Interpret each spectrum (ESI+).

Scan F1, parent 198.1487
135.1167 [0.343] C10H15+
107.0852 [0.271] C8H11+
97.0645 [0.203] C6H9O+
93.0696 [0.387] C7H9+
81.0696 [0.237] C6H9+
79.0540 [0.376] C6H7+
69.0696 [1.000] C5H9+
67.0540 [0.377] C5H7+
57.0696 [0.268] C4H9+
55.0540 [0.316] C4H7+
Composition C11H20NO2+; not identified further. Estimated probability 0.98. Observed at 5.4 min.

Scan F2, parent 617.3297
452.2526 [0.123]
424.2571 [0.085]
353.2224 [0.086] C22H29N2O2+
353.1823 [1.000] C16H25N4O5+
225.1235 [0.122] C11H17N2O3+
197.1280 [0.331] C10H17N2O2+
182.1286 [0.081] C9H16N3O+
129.0660 [0.081] C5H9N2O2+
101.0707 [0.398] C4H9N2O+
84.0441 [0.349] C4H6NO+
C30H45N6O8+; most likely C30H44N6O8 as [M+H]+. No structure assigned. Class: Polypeptides. Estimated probability 0.98. Observed at 5.5 min.

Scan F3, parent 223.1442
223.1442 [0.277] precursor
205.1334 [0.102] C12H17N2O+
177.1386 [1.000] C11H17N2+
164.1308 [0.043]
163.1230 [0.041] C10H15N2+
162.1150 [0.081]
151.1229 [0.532] C9H15N2+
149.1075 [0.079] C9H13N2+
136.0994 [0.051]
135.0916 [0.046] C8H11N2+
Composition C12H19N2O2+; not identified further. Estimated probability 0.99. Observed at 5.6 min.

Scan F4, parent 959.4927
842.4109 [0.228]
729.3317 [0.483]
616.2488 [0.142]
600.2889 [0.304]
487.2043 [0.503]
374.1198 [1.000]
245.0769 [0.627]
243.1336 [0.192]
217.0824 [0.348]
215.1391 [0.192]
Unassigned. Observed at 5.7 min.

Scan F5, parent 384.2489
229.1554 [0.063]
128.1069 [0.072] C7H14NO+
116.0705 [0.581] C5H10NO2+
86.0962 [1.000] C5H12N+
70.0649 [0.164] C4H8N+
C19H34N3O5+; most likely C19H33N3O5 as [M+H]+. No structure assigned. Class: Carboxylic acids and derivatives. Estimated probability 0.99. Observed at 5.7 min.
Possible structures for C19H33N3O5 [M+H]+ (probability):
  CCC(C)C(NC(C)=O)C(=O)NC(C(=O)N1CCCC1C(=O)O)C(C)CC (in silico): 6%
  CCC(C)C(NC(C)=O)C(=O)NC(CC(C)C)C(=O)N1CCCC1C(=O)O (in silico): 5%
  something else: 89%

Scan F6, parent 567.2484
277.1190 [0.231]
273.1266 [0.126]
255.1173 [0.052] C20H15+
243.1345 [0.109] C11H19N2O4+
231.1143 [0.071]
166.0863 [0.086] C9H12NO2+
120.0807 [0.065] C8H10N+
102.0548 [0.098] C4H8NO2+
86.0962 [1.000] C5H12N+
84.0442 [0.082] C4H6NO+
C26H39N4O8S+; most likely C26H38N4O8S as [M+H]+. No structure assigned. Estimated probability 0.94. Observed at 6.2 min.
Possible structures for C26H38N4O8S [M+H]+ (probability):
  CSCCC(NC=O)C(=O)NC(CC(C)C)C(=O)NC(CCC(=O)O)C(=O)NC(Cc1ccccc1)C(=O)O (in silico): 12%
  something else: 88%

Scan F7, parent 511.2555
283.1079 [0.232] C16H15N2O3+
255.1124 [1.000] C15H15N2O2+
229.1545 [0.099] C11H21N2O3+
227.1178 [0.421] C14H15N2O+
70.0648 [0.090] C4H8N+
C27H35N4O6+; most likely C27H34N4O6 as [M+H]+. No structure assigned. Estimated probability 0.94. Observed at 6.5 min.

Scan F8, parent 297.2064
187.1479 [0.473] C14H19+
147.1167 [0.615] C11H15+
133.1011 [1.000] C10H13+
131.0853 [0.528] C10H11+
95.0852 [0.563] C7H11+
93.0696 [0.514] C7H9+
91.0539 [0.653] C7H7+
81.0696 [0.662] C6H9+
67.0539 [0.464] C5H7+
57.0333 [0.704] C3H5O+
Best ion formula, uncertain: C17H29O4+. Estimated probability 0.84. Observed at 7.1 min.

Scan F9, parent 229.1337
229.1337 [1.000] precursor
214.1100 [0.491] C13H14N2O+•
159.0914 [0.709] C10H11N2+
132.0807 [0.105] C9H10N+
120.0805 [0.091] C8H10N+
95.0598 [0.085] C5H7N2+
91.0539 [0.281] C7H7+
83.0487 [0.211] C5H7O+
81.0444 [0.487] C4H5N2+
70.0647 [0.298] C4H8N+
Composition C14H17N2O+; not identified further. Estimated probability 1.00. Observed at 7.2 min.

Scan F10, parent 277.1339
277.1340 [0.275] precursor
199.0867 [1.000] C12H11N2O+
172.0761 [0.143] C11H10NO+
171.0918 [0.353] C11H11N2+
154.0651 [0.127] C11H8N+
144.0807 [0.322] C10H10N+
129.0697 [0.110] C10H9+
117.0698 [0.073] C9H9+
106.0646 [0.052] C7H8N+
91.0542 [0.100] C7H7+
Composition C18H17N2O+; not identified further. Class: Diazines. Estimated probability 1.00. Observed at 8.1 min.

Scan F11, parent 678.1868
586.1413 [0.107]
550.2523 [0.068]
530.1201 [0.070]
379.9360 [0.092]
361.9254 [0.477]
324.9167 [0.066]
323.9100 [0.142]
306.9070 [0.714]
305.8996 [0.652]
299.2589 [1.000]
Unknown. Observed at 8.1 min.

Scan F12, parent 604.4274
425.7305 [0.058]
314.0999 [0.055]
177.1133 [0.106]
173.1538 [0.074] C10H21O2+
133.0867 [0.406] C6H13O3+
129.1279 [0.069] C8H17O+
117.0914 [0.067] C6H13O2+
89.0600 [1.000] C4H9O2+
87.0443 [0.103] C4H7O2+
85.1016 [0.230] C6H13+
C28H62NO12+; most likely C28H58O12 as [M+NH4]+. No structure assigned. Class: Organooxygen compounds. Estimated probability 0.98. Observed at 8.3 min.
Possible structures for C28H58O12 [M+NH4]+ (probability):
  CCCCCCOCCOCCOCCOCCOCCOCCOCCOCCOCCOCCOCCO: 49%
  CCC(C)CCOCCOCCOCCOCCOCCOCCOCCOCCOCCOCCOCCO (in silico): 4%
  something else: 47%

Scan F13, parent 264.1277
208.0651 [1.000] C8H10N5S+
196.0650 [0.748] C7H10N5S+
179.0385 [0.154] C7H7N4S+
148.0618 [0.114] C6H6N5+
135.0910 [0.042] C8H11N2+
69.0695 [0.197] C5H9+
C12H18N5S+; most likely C12H17N5S as [M+H]+. No structure assigned. Estimated probability 0.97. Observed at 8.3 min.
Possible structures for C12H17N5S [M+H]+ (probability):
  CSc1nc(NCC=C(C)C)c2ncn(C)c2n1: 50%
  CSc1nc(NCC=C(C)C)c2c(ncn2C)n1: 9%
  CSc1nc(NCC=C(C)C)c2n[nH]c(C)c2n1: 3%
  something else: 38%

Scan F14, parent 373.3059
116.0704 [0.114] C5H10NO2+
115.0864 [1.000] C5H11N2O+
70.0648 [0.388] C4H8N+
C20H41N2O4+; most likely C20H40N2O4 as [M+H]+. No structure assigned. Estimated probability 1.00. Observed at 8.5 min.

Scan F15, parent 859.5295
694.4521 [0.287]
595.3831 [0.355]
467.3237 [0.715]
370.2090 [0.365] C16H28N5O5+
368.2548 [0.427]
354.2390 [1.000]
242.1500 [0.270] C11H20N3O3+
228.1345 [0.256] C10H18N3O3+
226.1805 [0.499] C13H24NO2+
101.0707 [0.566] C4H9N2O+
C43H71N8O10+; most likely C43H70N8O10 as [M+H]+. No structure assigned. Estimated probability 0.96. Observed at 8.6 min.

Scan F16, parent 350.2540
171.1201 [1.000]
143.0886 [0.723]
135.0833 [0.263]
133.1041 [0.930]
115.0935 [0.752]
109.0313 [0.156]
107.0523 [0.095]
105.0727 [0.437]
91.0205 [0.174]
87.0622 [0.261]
Not annotated. Observed at 8.9 min.

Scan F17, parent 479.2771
325.2733 [1.000] C20H37O3+
251.2370 [0.093] C17H31O+
155.0102 [0.612] C3H8O5P+
136.9998 [0.088] C3H6O4P+
135.1167 [0.092] C10H15+
98.9840 [0.154] H4O4P+
95.0855 [0.158] C7H11+
83.0854 [0.095] C6H11+
81.0698 [0.127] C6H9+
69.0697 [0.105] C5H9+
Composition C23H44O8P+; not identified further. Estimated probability 0.91. Observed at 8.9 min.

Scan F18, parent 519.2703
519.2736 [0.281] precursor
333.1486 [0.063]
325.2743 [0.400] C20H37O3+
195.0029 [1.000] C3H9NaO6P+
176.9927 [0.388] C3H7NaO5P+
83.0847 [0.067] C6H11+
81.0696 [0.069] C6H9+
C23H45NaO9P+; most likely C23H45O9P as [M+Na]+. No structure assigned. Class: Glycerophospholipids. Estimated probability 0.97. Observed at 8.9 min.

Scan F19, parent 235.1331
235.1362 [0.064]
179.0701 [0.165] C10H11O3+
161.0597 [0.146] C10H9O2+
151.0752 [0.058] C9H11O2+
123.0436 [0.066] C7H7O2+
110.0711 [0.216]
105.0696 [0.042] C8H9+
70.0649 [0.068]
57.0697 [1.000] C4H9+
Composition C14H19O3+; not identified further. Estimated probability 1.00. Observed at 9.1 min.

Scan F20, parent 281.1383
135.0803 [0.677] C9H11O+
119.0853 [0.094] C9H11+
111.0441 [0.079] C6H7O2+
107.0853 [1.000] C8H11+
91.0541 [0.124] C7H7+
85.0282 [0.178] C4H5O2+
83.0489 [0.198] C5H7O+
69.0332 [0.603] C4H5O+
61.0281 [0.166] C2H5O2+
57.0333 [0.191] C3H5O+
Composition C15H21O5+; not identified further. Estimated probability 1.00. Observed at 9.2 min.
Possible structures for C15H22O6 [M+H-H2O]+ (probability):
  Cc1ccc(C2OC(CO)C(O)C(C(O)CO)O2)cc1C: 27%
  Cc1ccc(C2OCC(O)C(C(O)C(O)CO)O2)cc1C: 9%
  Cc1ccc(C2OCC(O)C(C(O)C(O)CO)O2)c(C)c1: 7%
  something else: 57%

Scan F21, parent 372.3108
372.3105 [0.523] precursor
326.3057 [0.335] C20H40NO2+
300.2892 [0.058] C18H38NO2+
296.3634 [0.059]
254.2836 [0.152] C17H36N+
176.2227 [0.056]
116.0703 [0.162] C5H10NO2+
89.0588 [0.063]
73.0281 [1.000] C3H5O2+
70.0648 [0.065] C4H8N+
Composition C21H42NO4+; not identified further. Estimated probability 0.98. Observed at 9.7 min.

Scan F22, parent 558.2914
415.2539 [0.174] C18H39O10+
237.1126 [0.198] C13H17O4+
209.1171 [0.141] C12H17O3+
177.1120 [0.121] C8H17O4+
133.0858 [0.599] C6H13O3+
89.0594 [1.000] C4H9O2+
87.0439 [0.070] C4H7O2+
The ion is best explained as C27H44NO11+. Observed at 9.7 min.

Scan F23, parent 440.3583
299.2589 [0.074]
283.1762 [0.387]
271.7874 [0.049]
239.1501 [0.115]
195.1216 [0.050] C8H19O5+
187.9803 [0.042]
177.1134 [0.115]
133.0859 [0.467] C6H13O3+
89.0595 [1.000] C4H9O2+
C22H50NO7+; most likely C22H46O7 as [M+NH4]+. No structure assigned. Estimated probability 0.98. Observed at 10.1 min.
Possible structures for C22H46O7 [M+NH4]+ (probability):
  CCCCCCCCC(C)OCCOCCOCCOCCOCCOCCO (in silico): 10%
  CCCCCC(CCCC)OCCOCCOCCOCCOCCOCCO: 8%
  CCCCCCC(CCC)OCCOCCOCCOCCOCCOCCO: 6%
  CCCCCCCCCCOCCOCCOCCOCCOCCOCCO: 4%
  CCCCCCCC(CC)OCCOCCOCCOCCOCCOCCO (in silico): 4%
  something else: 68%

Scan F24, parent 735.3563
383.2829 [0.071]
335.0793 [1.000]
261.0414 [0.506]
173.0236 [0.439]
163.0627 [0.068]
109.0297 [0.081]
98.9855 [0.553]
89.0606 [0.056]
Unassigned. Observed at 10.1 min.

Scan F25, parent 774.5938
774.5937 [0.658] precursor
547.3336 [0.436] C24H51O13+
309.1924 [0.046]
283.1765 [0.065]
221.1384 [0.073] C10H21O5+
177.1124 [0.247] C8H17O4+
133.0857 [0.908] C6H13O3+
89.0594 [1.000] C4H9O2+
87.0437 [0.123] C4H7O2+
C39H84NO13+; most likely C39H80O13 as [M+NH4]+. No structure assigned. Estimated probability 0.93. Observed at 11.0 min.
Possible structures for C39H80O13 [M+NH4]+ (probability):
  CCCCCCCCCCCCCCCOCCOCCOCCOCCOCCOCCOCCOCCOCCOCCOCCOCCO: 49%
  something else: 51%

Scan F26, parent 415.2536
133.0860 [0.347] C6H13O3+ from *CCOCCOCCO
89.0595 [1.000] C4H9O2+ from *CCOCCO
87.0439 [0.060] C4H7O2+
Best structure, with high confidence: Nonaethylene glycol, OCCOCCOCCOCCOCCOCCOCCOCCOCCO (C18H38O10, [M+H]+). Estimated probability 0.91. Observed at 11.1 min.
Possible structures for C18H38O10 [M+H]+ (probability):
  Nonaethylene glycol, OCCOCCOCCOCCOCCOCCOCCOCCOCCO: 91%
  something else: 9%

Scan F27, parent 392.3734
196.1264 [0.112]
195.1227 [0.234]
151.0961 [0.244] C6H15O4+
134.0894 [0.070]
133.0857 [0.316]
107.0702 [0.047] C4H11O3+
90.0628 [0.159]
89.0594 [1.000]
C22H50NO4+; most likely C22H46O4 as [M+NH4]+. No structure assigned. Estimated probability 0.95. Observed at 11.4 min.
Possible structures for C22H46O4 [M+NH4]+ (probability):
  2-[2-(2-hexadecoxyethoxy)ethoxy]ethanol, CCCCCCCCCCCCCCCCOCCOCCOCCO: 50%
  something else: 50%

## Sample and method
Organism: Amycolatopsis japonicum
Instrument: Orbitrap ID-X
Preparation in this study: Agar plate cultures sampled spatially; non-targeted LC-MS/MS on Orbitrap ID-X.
Sample metadata: setting: agar plate; genotype: EDDS gene deletion mutant
Title: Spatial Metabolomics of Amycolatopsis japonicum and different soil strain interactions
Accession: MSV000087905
